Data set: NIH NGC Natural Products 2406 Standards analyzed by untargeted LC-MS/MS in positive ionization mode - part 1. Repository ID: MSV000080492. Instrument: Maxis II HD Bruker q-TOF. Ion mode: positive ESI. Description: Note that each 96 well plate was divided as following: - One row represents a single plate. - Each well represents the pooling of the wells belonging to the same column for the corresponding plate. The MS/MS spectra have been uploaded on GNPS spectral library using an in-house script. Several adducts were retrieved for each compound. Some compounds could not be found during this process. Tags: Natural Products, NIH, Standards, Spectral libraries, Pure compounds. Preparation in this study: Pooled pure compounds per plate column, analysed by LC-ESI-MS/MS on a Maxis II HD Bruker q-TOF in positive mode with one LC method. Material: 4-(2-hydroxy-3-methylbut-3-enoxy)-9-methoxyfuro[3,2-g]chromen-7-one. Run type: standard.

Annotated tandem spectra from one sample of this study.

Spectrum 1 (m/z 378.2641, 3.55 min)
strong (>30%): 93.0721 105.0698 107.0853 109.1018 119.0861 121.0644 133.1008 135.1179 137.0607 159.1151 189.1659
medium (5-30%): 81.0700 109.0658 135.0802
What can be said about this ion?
Likely formula C22H32O4 ([M+NH4]+, ion C22H36NO4+). Estimated probability 0.94.
Assigned peaks: 189.1659 C14H21+ | 159.1151 C12H15+ | 137.0607 C8H9O2+ | 135.1179 C10H15+ | 135.0802 C9H11O+ | 133.1008 C10H13+ | 121.0644 C8H9O+ | 119.0861 C9H11+ | 109.1018 C8H13+ | 109.0658 C7H9O+ | 107.0853 C8H11+ | 105.0698 C8H9+ | 81.0700 C6H9+

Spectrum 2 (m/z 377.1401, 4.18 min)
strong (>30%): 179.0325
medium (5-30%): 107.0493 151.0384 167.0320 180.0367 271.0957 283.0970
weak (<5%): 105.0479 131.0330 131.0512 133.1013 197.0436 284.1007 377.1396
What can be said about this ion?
Likely formula C23H20O5 ([M+H]+, ion C23H21O5+). Likely class: Diarylheptanoids. Estimated probability 0.97.
Assigned peaks: 377.1396 C23H21O5+ (precursor) | 283.0970 C17H15O4+ | 271.0957 C16H15O4+ | 179.0325 C9H7O4+ | 167.0320 C8H7O4+ | 151.0384 C8H7O3+ | 107.0493 C7H7O+

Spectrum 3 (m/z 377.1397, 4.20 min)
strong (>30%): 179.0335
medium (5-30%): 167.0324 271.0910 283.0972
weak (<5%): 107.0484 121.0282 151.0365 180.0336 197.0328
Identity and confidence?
Likely formula C23H20O5 ([M+H]+, ion C23H21O5+). Likely class: Diarylheptanoids. Estimated probability 0.98.
Assigned peaks: 283.0972 C17H15O4+ | 179.0335 C9H7O4+ | 167.0324 C8H7O4+ | 107.0484 C7H7O+

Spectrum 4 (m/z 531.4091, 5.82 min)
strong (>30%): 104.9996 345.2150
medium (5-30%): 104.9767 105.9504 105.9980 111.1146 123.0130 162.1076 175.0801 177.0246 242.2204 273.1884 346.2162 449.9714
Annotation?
Likely formula C30H58O5S ([M+H]+, ion C30H59O5S+). Likely class: Carboxylic acids and derivatives. Estimated probability 0.94.
Assigned peaks: 273.1884 C15H29O2S+ | 175.0801 C8H15O2S+ | 104.9996 C3H5O2S+
Ranked candidates for C30H58O5S [M+H]+: 30% Didodecyl 3,3'-sulphinylbispropionate, CCCCCCCCCCCCOC(=O)CC[S+]([O-])CCC(=O)OCCCCCCCCCCCC | 4% CCCCCCCCCCCCOC(=O)CCSCCC(=O)OCCCCCCC(O)CCCCC | 3% CCCCCCCCCCCCOC(=O)CCSCC(O)C(=O)OCCCCCCCCCCCC | 3% CCCCCCCCCCCCOC(=O)CCSCCC(=O)OCCCCCCCCCCCCO (in silico) | 60% other
